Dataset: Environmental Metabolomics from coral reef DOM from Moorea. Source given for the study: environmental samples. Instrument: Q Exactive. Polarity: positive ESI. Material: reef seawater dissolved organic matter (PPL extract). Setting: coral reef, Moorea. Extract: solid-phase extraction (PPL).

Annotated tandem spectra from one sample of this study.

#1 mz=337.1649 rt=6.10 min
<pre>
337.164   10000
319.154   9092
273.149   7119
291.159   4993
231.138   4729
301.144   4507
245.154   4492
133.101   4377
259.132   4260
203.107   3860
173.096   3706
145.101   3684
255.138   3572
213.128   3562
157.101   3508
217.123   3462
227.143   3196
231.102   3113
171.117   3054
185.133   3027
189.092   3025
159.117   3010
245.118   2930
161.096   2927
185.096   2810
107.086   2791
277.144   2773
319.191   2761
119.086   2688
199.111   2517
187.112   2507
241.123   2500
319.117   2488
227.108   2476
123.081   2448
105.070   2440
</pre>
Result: Composition C18H25O6+; not identified further. (p = 1.00).
Assigned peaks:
- m/z 337.164 C18H25O6+ (precursor)
- m/z 319.154 C18H23O5+
- m/z 301.144 C18H21O4+
- m/z 291.159 C17H23O4+
- m/z 277.144 C16H21O4+
- m/z 273.149 C17H21O3+
- m/z 259.132 C16H19O3+
- m/z 255.138 C17H19O2+
- m/z 245.154 C16H21O2+
- m/z 245.118 C15H17O3+
- m/z 241.123 C16H17O2+
- m/z 231.138 C15H19O2+
- m/z 231.102 C14H15O3+
- m/z 227.143 C16H19O+
- m/z 227.108 C15H15O2+
- m/z 217.123 C14H17O2+
- m/z 213.128 C15H17O+
- m/z 203.107 C13H15O2+
- m/z 199.111 C14H15O+
- m/z 189.092 C12H13O2+
- m/z 187.112 C13H15O+
- m/z 185.133 C14H17+
- m/z 185.096 C13H13O+
- m/z 173.096 C12H13O+
- m/z 171.117 C13H15+
- m/z 161.096 C11H13O+
- m/z 159.117 C12H15+
- m/z 157.101 C12H13+
- m/z 145.101 C11H13+
- m/z 133.101 C10H13+
- m/z 123.081 C8H11O+
- m/z 119.086 C9H11+
- m/z 107.086 C8H11+
- m/z 105.070 C8H9+

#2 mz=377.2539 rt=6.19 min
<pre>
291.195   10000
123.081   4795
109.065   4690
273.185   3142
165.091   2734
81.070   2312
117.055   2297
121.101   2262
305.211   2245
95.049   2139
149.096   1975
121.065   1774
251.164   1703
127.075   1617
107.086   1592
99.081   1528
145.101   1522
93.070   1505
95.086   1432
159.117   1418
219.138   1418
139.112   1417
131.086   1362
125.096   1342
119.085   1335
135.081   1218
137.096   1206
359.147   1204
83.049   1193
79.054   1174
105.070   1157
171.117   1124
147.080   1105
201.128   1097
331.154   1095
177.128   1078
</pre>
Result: Ion C19H37O7+, likely [M+H]+ of C19H36O7; structure open. Likely class: Fatty Acyls. (p = 0.97).
Assigned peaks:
- m/z 305.211 C19H29O3+
- m/z 291.195 C18H27O3+
- m/z 273.185 C18H25O2+
- m/z 201.128 C14H17O+
- m/z 177.128 C12H17O+
- m/z 171.117 C13H15+
- m/z 165.091 C10H13O2+
- m/z 159.117 C12H15+
- m/z 149.096 C10H13O+
- m/z 147.080 C10H11O+
- m/z 145.101 C11H13+
- m/z 139.112 C9H15O+
- m/z 137.096 C9H13O+
- m/z 135.081 C9H11O+
- m/z 131.086 C10H11+
- m/z 127.075 C7H11O2+
- m/z 125.096 C8H13O+
- m/z 123.081 C8H11O+
- m/z 121.101 C9H13+
- m/z 121.065 C8H9O+
- m/z 119.085 C9H11+
- m/z 117.055 C5H9O3+
- m/z 109.065 C7H9O+
- m/z 107.086 C8H11+
- m/z 105.070 C8H9+
- m/z 99.081 C6H11O+
- m/z 95.086 C7H11+
- m/z 95.049 C6H7O+
- m/z 93.070 C7H9+
- m/z 83.049 C5H7O+
- m/z 81.070 C6H9+
- m/z 79.054 C6H7+

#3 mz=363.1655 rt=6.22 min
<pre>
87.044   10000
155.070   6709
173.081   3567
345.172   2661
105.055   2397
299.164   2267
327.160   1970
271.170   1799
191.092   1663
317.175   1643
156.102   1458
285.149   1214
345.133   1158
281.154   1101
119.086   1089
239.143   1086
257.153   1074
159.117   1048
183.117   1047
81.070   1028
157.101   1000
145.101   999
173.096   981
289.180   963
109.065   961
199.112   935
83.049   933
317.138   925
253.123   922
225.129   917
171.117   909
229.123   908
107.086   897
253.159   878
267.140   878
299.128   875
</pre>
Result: Ion C16H27O9+, likely [M+H]+ of C16H26O9; structure open. (p = 0.95).
Candidates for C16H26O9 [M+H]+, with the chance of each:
- CC(O)CC(=O)OC(C)CC(=O)OC(C)CC(=O)OC(C)CC(=O)O, p=0.50
- something else, p=0.50
Assigned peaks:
- m/z 229.123 C15H17O2+
- m/z 199.112 C14H15O+
- m/z 191.092 C8H15O5+
- m/z 183.117 C14H15+
- m/z 173.096 C12H13O+
- m/z 173.081 C8H13O4+
- m/z 171.117 C13H15+
- m/z 159.117 C12H15+
- m/z 157.101 C12H13+
- m/z 155.070 C8H11O3+
- m/z 145.101 C11H13+
- m/z 119.086 C9H11+
- m/z 109.065 C7H9O+
- m/z 107.086 C8H11+
- m/z 105.055 C4H9O3+
- m/z 87.044 C4H7O2+
- m/z 83.049 C5H7O+
- m/z 81.070 C6H9+

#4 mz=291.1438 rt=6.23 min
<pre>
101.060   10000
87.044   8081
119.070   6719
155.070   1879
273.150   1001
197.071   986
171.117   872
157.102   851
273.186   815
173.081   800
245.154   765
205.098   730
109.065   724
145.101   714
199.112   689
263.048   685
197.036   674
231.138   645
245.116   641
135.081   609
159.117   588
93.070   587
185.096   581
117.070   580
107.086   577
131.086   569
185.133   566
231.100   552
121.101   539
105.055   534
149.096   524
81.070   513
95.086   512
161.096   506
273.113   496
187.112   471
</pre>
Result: Ion C13H23O7+, likely [M+H]+ of C13H22O7; structure open. (p = 0.97).
Assigned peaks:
- m/z 173.081 C8H13O4+
- m/z 161.096 C11H13O+
- m/z 159.117 C12H15+
- m/z 157.102 C12H13+
- m/z 155.070 C8H11O3+
- m/z 149.096 C10H13O+
- m/z 145.101 C11H13+
- m/z 135.081 C9H11O+
- m/z 131.086 C10H11+
- m/z 121.101 C9H13+
- m/z 119.070 C5H11O3+
- m/z 117.070 C9H9+
- m/z 109.065 C7H9O+
- m/z 107.086 C8H11+
- m/z 105.055 C4H9O3+
- m/z 101.060 C5H9O2+
- m/z 95.086 C7H11+
- m/z 93.070 C7H9+
- m/z 87.044 C4H7O2+
- m/z 81.070 C6H9+

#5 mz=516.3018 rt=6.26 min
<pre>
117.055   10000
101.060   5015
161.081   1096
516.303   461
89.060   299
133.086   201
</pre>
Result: Ion C22H46NO12+, likely [M+NH4]+ of C22H42O12; structure open. (p = 0.98).
Candidates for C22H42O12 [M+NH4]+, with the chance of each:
- CCOC(=O)CCOCCOCCOCCOCCOCCOCCOCCOCC(=O)OC, p=0.06
- COC(=O)COCCOCCOCCOCCOCCOCCOCCOCCOCC(C)=O (in silico), p=0.05
- COC(=O)CCCOCCOCCOCCOCCOCCOCCOCCOCC(=O)OC (in silico), p=0.03
- something else, p=0.86
Assigned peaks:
- m/z 516.303 C22H46NO12+ (precursor)
- m/z 161.081 C7H13O4+
- m/z 117.055 C5H9O3+
- m/z 101.060 C5H9O2+

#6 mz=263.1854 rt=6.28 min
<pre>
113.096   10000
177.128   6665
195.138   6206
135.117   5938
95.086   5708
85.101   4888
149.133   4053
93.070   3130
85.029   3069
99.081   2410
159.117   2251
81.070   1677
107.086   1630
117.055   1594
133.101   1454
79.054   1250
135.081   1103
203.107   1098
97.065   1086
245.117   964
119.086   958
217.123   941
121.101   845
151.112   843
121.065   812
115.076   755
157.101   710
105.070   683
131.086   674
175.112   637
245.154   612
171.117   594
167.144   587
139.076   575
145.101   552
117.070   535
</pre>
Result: Ion C13H27O5+, likely [M+H]+ of C13H26O5; structure open. (p = 0.99).
Assigned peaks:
- m/z 195.138 C12H19O2+
- m/z 177.128 C12H17O+
- m/z 175.112 C12H15O+
- m/z 167.144 C11H19O+
- m/z 159.117 C12H15+
- m/z 151.112 C10H15O+
- m/z 149.133 C11H17+
- m/z 145.101 C11H13+
- m/z 139.076 C8H11O2+
- m/z 135.117 C10H15+
- m/z 135.081 C9H11O+
- m/z 133.101 C10H13+
- m/z 131.086 C10H11+
- m/z 121.101 C9H13+
- m/z 121.065 C8H9O+
- m/z 119.086 C9H11+
- m/z 117.070 C9H9+
- m/z 117.055 C5H9O3+
- m/z 115.076 C6H11O2+
- m/z 113.096 C7H13O+
- m/z 107.086 C8H11+
- m/z 105.070 C8H9+
- m/z 99.081 C6H11O+
- m/z 97.065 C6H9O+
- m/z 95.086 C7H11+
- m/z 93.070 C7H9+
- m/z 85.101 C6H13+
- m/z 85.029 C4H5O2+
- m/z 81.070 C6H9+
- m/z 79.054 C6H7+

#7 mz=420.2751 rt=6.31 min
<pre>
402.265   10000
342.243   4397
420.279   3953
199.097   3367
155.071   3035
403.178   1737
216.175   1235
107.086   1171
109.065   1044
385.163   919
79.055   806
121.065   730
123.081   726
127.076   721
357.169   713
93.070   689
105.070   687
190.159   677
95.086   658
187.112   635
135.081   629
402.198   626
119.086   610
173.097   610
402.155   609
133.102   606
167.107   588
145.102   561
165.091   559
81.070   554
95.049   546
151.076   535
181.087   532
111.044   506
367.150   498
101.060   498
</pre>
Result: Ion C24H38NO5+, likely [M+H]+ of C24H37NO5; structure open. (p = 0.97).
Assigned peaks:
- m/z 420.279 C24H38NO5+ (precursor)
- m/z 402.265 C24H36NO4+
- m/z 342.243 C22H32NO2+
- m/z 216.175 C15H22N+
- m/z 199.097 C10H15O4+
- m/z 190.159 C13H20N+
- m/z 187.112 C13H15O+
- m/z 181.087 C10H13O3+
- m/z 173.097 C12H13O+
- m/z 167.107 C10H15O2+
- m/z 165.091 C10H13O2+
- m/z 155.071 C8H11O3+
- m/z 151.076 C9H11O2+
- m/z 145.102 C11H13+
- m/z 135.081 C9H11O+
- m/z 133.102 C10H13+
- m/z 127.076 C7H11O2+
- m/z 123.081 C8H11O+
- m/z 121.065 C8H9O+
- m/z 119.086 C9H11+
- m/z 111.044 C6H7O2+
- m/z 109.065 C7H9O+
- m/z 107.086 C8H11+
- m/z 105.070 C8H9+
- m/z 101.060 C5H9O2+
- m/z 95.086 C7H11+
- m/z 95.049 C6H7O+
- m/z 93.070 C7H9+
- m/z 81.070 C6H9+
- m/z 79.055 C6H7+

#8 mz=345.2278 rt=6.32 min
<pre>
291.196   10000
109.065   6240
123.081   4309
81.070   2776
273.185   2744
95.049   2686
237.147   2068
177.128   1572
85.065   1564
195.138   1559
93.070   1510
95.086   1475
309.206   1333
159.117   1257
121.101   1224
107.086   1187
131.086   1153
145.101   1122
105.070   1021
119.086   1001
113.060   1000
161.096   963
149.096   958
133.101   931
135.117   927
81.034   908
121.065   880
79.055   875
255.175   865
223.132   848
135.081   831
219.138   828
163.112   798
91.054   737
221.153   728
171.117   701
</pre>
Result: Ion C18H33O6+, likely [M+H]+ of C18H32O6; structure open. (p = 0.97).
Candidates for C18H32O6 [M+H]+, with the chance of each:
- delta14-9-PhytoF, CCC(O)C=CC(O)C1CC(O)C(CCCCCCCC(=O)O)O1, p=0.08
- FA 18:2+4O, CCC(O)C1CC(O)C(C=CC(O)CCCCCCCC(=O)O)O1, p=0.05
- delta14-10-PhytoF, CCC(O)C=CC1OC(C(O)CCCCCCCC(=O)O)CC1O, p=0.04
- something else, p=0.83
Assigned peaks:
- m/z 309.206 C18H29O4+
- m/z 291.196 C18H27O3+
- m/z 273.185 C18H25O2+
- m/z 255.175 C18H23O+
- m/z 195.138 C12H19O2+
- m/z 177.128 C12H17O+
- m/z 171.117 C13H15+
- m/z 163.112 C11H15O+
- m/z 161.096 C11H13O+
- m/z 159.117 C12H15+
- m/z 149.096 C10H13O+
- m/z 145.101 C11H13+
- m/z 135.117 C10H15+
- m/z 135.081 C9H11O+
- m/z 133.101 C10H13+
- m/z 131.086 C10H11+
- m/z 123.081 C8H11O+
- m/z 121.101 C9H13+
- m/z 121.065 C8H9O+
- m/z 119.086 C9H11+
- m/z 113.060 C6H9O2+
- m/z 109.065 C7H9O+
- m/z 107.086 C8H11+
- m/z 105.070 C8H9+
- m/z 95.086 C7H11+
- m/z 95.049 C6H7O+
- m/z 93.070 C7H9+
- m/z 91.054 C7H7+
- m/z 85.065 C5H9O+
- m/z 81.070 C6H9+
- m/z 81.034 C5H5O+
- m/z 79.055 C6H7+

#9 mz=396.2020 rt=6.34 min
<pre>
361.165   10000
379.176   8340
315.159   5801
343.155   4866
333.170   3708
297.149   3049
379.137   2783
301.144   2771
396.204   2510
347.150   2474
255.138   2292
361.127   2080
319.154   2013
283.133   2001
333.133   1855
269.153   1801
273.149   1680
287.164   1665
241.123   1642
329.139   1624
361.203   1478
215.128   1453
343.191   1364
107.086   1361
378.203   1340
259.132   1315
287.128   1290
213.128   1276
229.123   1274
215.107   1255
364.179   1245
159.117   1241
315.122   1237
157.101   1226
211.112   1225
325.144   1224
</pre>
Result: Ion C20H30NO7+, likely [M+NH4]+ of C20H26O7; structure open. (p = 0.97).
Assigned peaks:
- m/z 396.204 C20H30NO7+ (precursor)
- m/z 379.176 C20H27O7+
- m/z 361.165 C20H25O6+
- m/z 347.150 C19H23O6+
- m/z 343.155 C20H23O5+
- m/z 333.170 C19H25O5+
- m/z 333.133 C18H21O6+
- m/z 329.139 C19H21O5+
- m/z 325.144 C20H21O4+
- m/z 319.154 C18H23O5+
- m/z 315.159 C19H23O4+
- m/z 315.122 C18H19O5+
- m/z 301.144 C18H21O4+
- m/z 297.149 C19H21O3+
- m/z 287.164 C18H23O3+
- m/z 287.128 C17H19O4+
- m/z 283.133 C18H19O3+
- m/z 273.149 C17H21O3+
- m/z 269.153 C18H21O2+
- m/z 259.132 C16H19O3+
- m/z 255.138 C17H19O2+
- m/z 229.123 C15H17O2+
- m/z 215.128 C11H19O4+
- m/z 215.107 C14H15O2+
- m/z 213.128 C15H17O+
- m/z 211.112 C15H15O+
- m/z 159.117 C12H15+
- m/z 157.101 C12H13+
- m/z 107.086 C8H11+

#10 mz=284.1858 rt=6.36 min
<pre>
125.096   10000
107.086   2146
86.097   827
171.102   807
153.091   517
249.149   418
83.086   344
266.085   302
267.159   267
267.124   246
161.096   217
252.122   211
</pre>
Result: Composition C15H26NO4+; not identified further. (p = 0.99).
Assigned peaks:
- m/z 249.149 C15H21O3+
- m/z 171.102 C9H15O3+
- m/z 153.091 C9H13O2+
- m/z 125.096 C8H13O+
- m/z 107.086 C8H11+
- m/z 86.097 C5H12N+

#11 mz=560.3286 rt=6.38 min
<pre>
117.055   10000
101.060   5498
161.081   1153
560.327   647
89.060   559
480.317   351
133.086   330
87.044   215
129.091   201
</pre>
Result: Ion C24H50NO13+, likely [M+NH4]+ of C24H46O13; structure open. (p = 0.99).
Candidates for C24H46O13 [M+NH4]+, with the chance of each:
- CCOC(=O)CCOCCOCCOCCOCCOCCOCCOCCOCCOCC(=O)OC, p=0.10
- COC(=O)CCCOCCOCCOCCOCCOCCOCCOCCOCCOCC(=O)OC (in silico), p=0.04
- COC(=O)COCCOCCOCCOCCOCCOCCOCCOCCOCCOCC(C)=O (in silico), p=0.03
- something else, p=0.83
Assigned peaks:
- m/z 560.327 C24H50NO13+ (precursor)
- m/z 161.081 C7H13O4+
- m/z 117.055 C5H9O3+
- m/z 101.060 C5H9O2+
- m/z 89.060 C4H9O2+

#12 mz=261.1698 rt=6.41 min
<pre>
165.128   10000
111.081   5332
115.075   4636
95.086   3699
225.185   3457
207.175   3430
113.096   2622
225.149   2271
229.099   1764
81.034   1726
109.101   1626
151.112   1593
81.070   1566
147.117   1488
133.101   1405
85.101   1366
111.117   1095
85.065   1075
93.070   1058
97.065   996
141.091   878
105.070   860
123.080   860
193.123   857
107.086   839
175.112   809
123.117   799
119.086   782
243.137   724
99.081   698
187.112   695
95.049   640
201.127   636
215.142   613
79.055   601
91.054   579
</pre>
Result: Ion C13H25O5+, likely [M+H]+ of C13H24O5; structure open. (p = 0.95).
Assigned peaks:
- m/z 225.149 C13H21O3+
- m/z 193.123 C12H17O2+
- m/z 175.112 C12H15O+
- m/z 165.128 C11H17O+
- m/z 151.112 C10H15O+
- m/z 147.117 C11H15+
- m/z 141.091 C8H13O2+
- m/z 133.101 C10H13+
- m/z 123.117 C9H15+
- m/z 123.080 C8H11O+
- m/z 119.086 C9H11+
- m/z 115.075 C6H11O2+
- m/z 113.096 C7H13O+
- m/z 111.117 C8H15+
- m/z 111.081 C7H11O+
- m/z 109.101 C8H13+
- m/z 107.086 C8H11+
- m/z 105.070 C8H9+
- m/z 99.081 C6H11O+
- m/z 97.065 C6H9O+
- m/z 95.086 C7H11+
- m/z 95.049 C6H7O+
- m/z 93.070 C7H9+
- m/z 91.054 C7H7+
- m/z 85.101 C6H13+
- m/z 85.065 C5H9O+
- m/z 81.070 C6H9+
- m/z 81.034 C5H5O+
- m/z 79.055 C6H7+

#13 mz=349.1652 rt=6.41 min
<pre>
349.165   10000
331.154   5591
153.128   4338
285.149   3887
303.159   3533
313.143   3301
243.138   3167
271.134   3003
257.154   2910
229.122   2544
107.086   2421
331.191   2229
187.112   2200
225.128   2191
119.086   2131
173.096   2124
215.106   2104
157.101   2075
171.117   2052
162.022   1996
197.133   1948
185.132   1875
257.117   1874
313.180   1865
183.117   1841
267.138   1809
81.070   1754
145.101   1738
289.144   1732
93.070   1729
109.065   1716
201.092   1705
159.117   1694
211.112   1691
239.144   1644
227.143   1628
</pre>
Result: Composition C19H25O6+; not identified further. (p = 1.00).
Assigned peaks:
- m/z 349.165 C19H25O6+ (precursor)
- m/z 331.154 C19H23O5+
- m/z 313.143 C19H21O4+
- m/z 303.159 C18H23O4+
- m/z 289.144 C17H21O4+
- m/z 285.149 C18H21O3+
- m/z 271.134 C17H19O3+
- m/z 267.138 C18H19O2+
- m/z 257.154 C17H21O2+
- m/z 257.117 C16H17O3+
- m/z 243.138 C16H19O2+
- m/z 239.144 C17H19O+
- m/z 229.122 C15H17O2+
- m/z 227.143 C16H19O+
- m/z 225.128 C16H17O+
- m/z 215.106 C14H15O2+
- m/z 211.112 C15H15O+
- m/z 201.092 C13H13O2+
- m/z 197.133 C15H17+
- m/z 187.112 C13H15O+
- m/z 185.132 C14H17+
- m/z 183.117 C14H15+
- m/z 173.096 C12H13O+
- m/z 171.117 C13H15+
- m/z 159.117 C12H15+
- m/z 157.101 C12H13+
- m/z 153.128 C10H17O+
- m/z 145.101 C11H13+
- m/z 119.086 C9H11+
- m/z 109.065 C7H9O+
- m/z 107.086 C8H11+
- m/z 93.070 C7H9+
- m/z 81.070 C6H9+

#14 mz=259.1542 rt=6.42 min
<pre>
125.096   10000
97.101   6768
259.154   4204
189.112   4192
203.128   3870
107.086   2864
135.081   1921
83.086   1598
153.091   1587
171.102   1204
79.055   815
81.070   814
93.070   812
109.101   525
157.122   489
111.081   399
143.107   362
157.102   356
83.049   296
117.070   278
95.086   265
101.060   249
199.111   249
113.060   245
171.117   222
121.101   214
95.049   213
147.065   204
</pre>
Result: Composition C13H23O5+; not identified further. (p = 1.00).
Assigned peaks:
- m/z 259.154 C13H23O5+ (precursor)
- m/z 203.128 C10H19O4+
- m/z 189.112 C9H17O4+
- m/z 171.102 C9H15O3+
- m/z 157.122 C9H17O2+
- m/z 153.091 C9H13O2+
- m/z 135.081 C9H11O+
- m/z 125.096 C8H13O+
- m/z 109.101 C8H13+
- m/z 107.086 C8H11+
- m/z 97.101 C7H13+
- m/z 93.070 C7H9+
- m/z 83.086 C6H11+
- m/z 81.070 C6H9+
- m/z 79.055 C6H7+

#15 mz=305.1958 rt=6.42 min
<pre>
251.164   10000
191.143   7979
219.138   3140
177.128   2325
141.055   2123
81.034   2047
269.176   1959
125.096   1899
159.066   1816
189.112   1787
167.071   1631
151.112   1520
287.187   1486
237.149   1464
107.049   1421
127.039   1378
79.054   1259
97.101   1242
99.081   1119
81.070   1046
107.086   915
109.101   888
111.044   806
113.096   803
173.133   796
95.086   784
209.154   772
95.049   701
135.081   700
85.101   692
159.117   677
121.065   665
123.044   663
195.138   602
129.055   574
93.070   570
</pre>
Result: Ion C15H29O6+, likely [M+H]+ of C15H28O6; structure open. (p = 0.95).
Assigned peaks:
- m/z 269.176 C15H25O4+
- m/z 251.164 C15H23O3+
- m/z 237.149 C14H21O3+
- m/z 219.138 C14H19O2+
- m/z 209.154 C13H21O2+
- m/z 195.138 C12H19O2+
- m/z 191.143 C13H19O+
- m/z 189.112 C9H17O4+
- m/z 177.128 C12H17O+
- m/z 173.133 C13H17+
- m/z 167.071 C9H11O3+
- m/z 159.117 C12H15+
- m/z 159.066 C7H11O4+
- m/z 151.112 C10H15O+
- m/z 141.055 C7H9O3+
- m/z 135.081 C9H11O+
- m/z 129.055 C6H9O3+
- m/z 127.039 C6H7O3+
- m/z 125.096 C8H13O+
- m/z 123.044 C7H7O2+
- m/z 121.065 C8H9O+
- m/z 113.096 C7H13O+
- m/z 111.044 C6H7O2+
- m/z 109.101 C8H13+
- m/z 107.086 C8H11+
- m/z 107.049 C7H7O+
- m/z 99.081 C6H11O+
- m/z 97.101 C7H13+
- m/z 95.086 C7H11+
- m/z 95.049 C6H7O+
- m/z 93.070 C7H9+
- m/z 85.101 C6H13+
- m/z 81.070 C6H9+
- m/z 81.034 C5H5O+
- m/z 79.054 C6H7+

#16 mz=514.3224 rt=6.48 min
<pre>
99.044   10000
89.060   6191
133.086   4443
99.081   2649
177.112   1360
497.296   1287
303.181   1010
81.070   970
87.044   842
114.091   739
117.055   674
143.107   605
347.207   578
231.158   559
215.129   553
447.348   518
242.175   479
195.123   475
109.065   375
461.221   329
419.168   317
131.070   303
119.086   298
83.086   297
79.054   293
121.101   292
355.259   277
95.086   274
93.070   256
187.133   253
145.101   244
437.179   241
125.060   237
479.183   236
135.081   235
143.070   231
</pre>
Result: Ion C23H48NO11+, likely [M+NH4]+ of C23H44O11; structure open. (p = 0.95).
Assigned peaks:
- m/z 497.296 C23H45O11+
- m/z 242.175 C13H24NO3+
- m/z 215.129 C11H19O4+
- m/z 195.123 C8H19O5+
- m/z 177.112 C8H17O4+
- m/z 143.107 C8H15O2+
- m/z 133.086 C6H13O3+
- m/z 117.055 C5H9O3+
- m/z 99.081 C6H11O+
- m/z 99.044 C5H7O2+
- m/z 89.060 C4H9O2+
- m/z 87.044 C4H7O2+
- m/z 81.070 C6H9+

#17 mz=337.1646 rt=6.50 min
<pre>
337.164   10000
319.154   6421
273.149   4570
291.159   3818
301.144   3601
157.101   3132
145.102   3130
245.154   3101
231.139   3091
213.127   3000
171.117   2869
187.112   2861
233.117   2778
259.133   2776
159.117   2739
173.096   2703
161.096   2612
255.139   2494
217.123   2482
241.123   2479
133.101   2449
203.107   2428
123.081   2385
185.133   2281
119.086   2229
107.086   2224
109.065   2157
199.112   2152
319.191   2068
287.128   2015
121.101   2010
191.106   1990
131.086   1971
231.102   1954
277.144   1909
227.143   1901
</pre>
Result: Composition C18H25O6+; not identified further. (p = 1.00).
Assigned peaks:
- m/z 337.164 C18H25O6+ (precursor)
- m/z 319.154 C18H23O5+
- m/z 301.144 C18H21O4+
- m/z 291.159 C17H23O4+
- m/z 287.128 C17H19O4+
- m/z 277.144 C16H21O4+
- m/z 273.149 C17H21O3+
- m/z 259.133 C16H19O3+
- m/z 255.139 C17H19O2+
- m/z 245.154 C16H21O2+
- m/z 241.123 C16H17O2+
- m/z 233.117 C14H17O3+
- m/z 231.139 C15H19O2+
- m/z 231.102 C14H15O3+
- m/z 227.143 C16H19O+
- m/z 217.123 C14H17O2+
- m/z 213.127 C15H17O+
- m/z 203.107 C13H15O2+
- m/z 199.112 C14H15O+
- m/z 191.106 C12H15O2+
- m/z 187.112 C13H15O+
- m/z 185.133 C14H17+
- m/z 173.096 C12H13O+
- m/z 171.117 C13H15+
- m/z 161.096 C11H13O+
- m/z 159.117 C12H15+
- m/z 157.101 C12H13+
- m/z 145.102 C11H13+
- m/z 133.101 C10H13+
- m/z 131.086 C10H11+
- m/z 123.081 C8H11O+
- m/z 121.101 C9H13+
- m/z 119.086 C9H11+
- m/z 109.065 C7H9O+
- m/z 107.086 C8H11+

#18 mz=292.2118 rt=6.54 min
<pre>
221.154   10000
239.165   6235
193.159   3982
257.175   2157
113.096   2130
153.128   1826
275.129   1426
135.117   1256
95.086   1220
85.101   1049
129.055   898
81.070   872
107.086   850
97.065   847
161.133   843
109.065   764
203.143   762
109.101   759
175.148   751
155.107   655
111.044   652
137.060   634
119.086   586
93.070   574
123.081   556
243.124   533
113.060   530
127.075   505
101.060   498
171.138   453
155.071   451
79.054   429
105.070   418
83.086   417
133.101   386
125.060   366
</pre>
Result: Ion C14H30NO5+, likely [M+NH4]+ of C14H26O5; structure open. (p = 0.97).
Assigned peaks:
- m/z 257.175 C14H25O4+
- m/z 239.165 C14H23O3+
- m/z 221.154 C14H21O2+
- m/z 203.143 C14H19O+
- m/z 193.159 C13H21O+
- m/z 175.148 C13H19+
- m/z 171.138 C10H19O2+
- m/z 161.133 C12H17+
- m/z 155.107 C9H15O2+
- m/z 155.071 C8H11O3+
- m/z 153.128 C10H17O+
- m/z 137.060 C8H9O2+
- m/z 135.117 C10H15+
- m/z 129.055 C6H9O3+
- m/z 127.075 C7H11O2+
- m/z 123.081 C8H11O+
- m/z 119.086 C9H11+
- m/z 113.096 C7H13O+
- m/z 113.060 C6H9O2+
- m/z 111.044 C6H7O2+
- m/z 109.101 C8H13+
- m/z 109.065 C7H9O+
- m/z 107.086 C8H11+
- m/z 105.070 C8H9+
- m/z 101.060 C5H9O2+
- m/z 97.065 C6H9O+
- m/z 95.086 C7H11+
- m/z 93.070 C7H9+
- m/z 85.101 C6H13+
- m/z 83.086 C6H11+
- m/z 81.070 C6H9+
- m/z 79.054 C6H7+
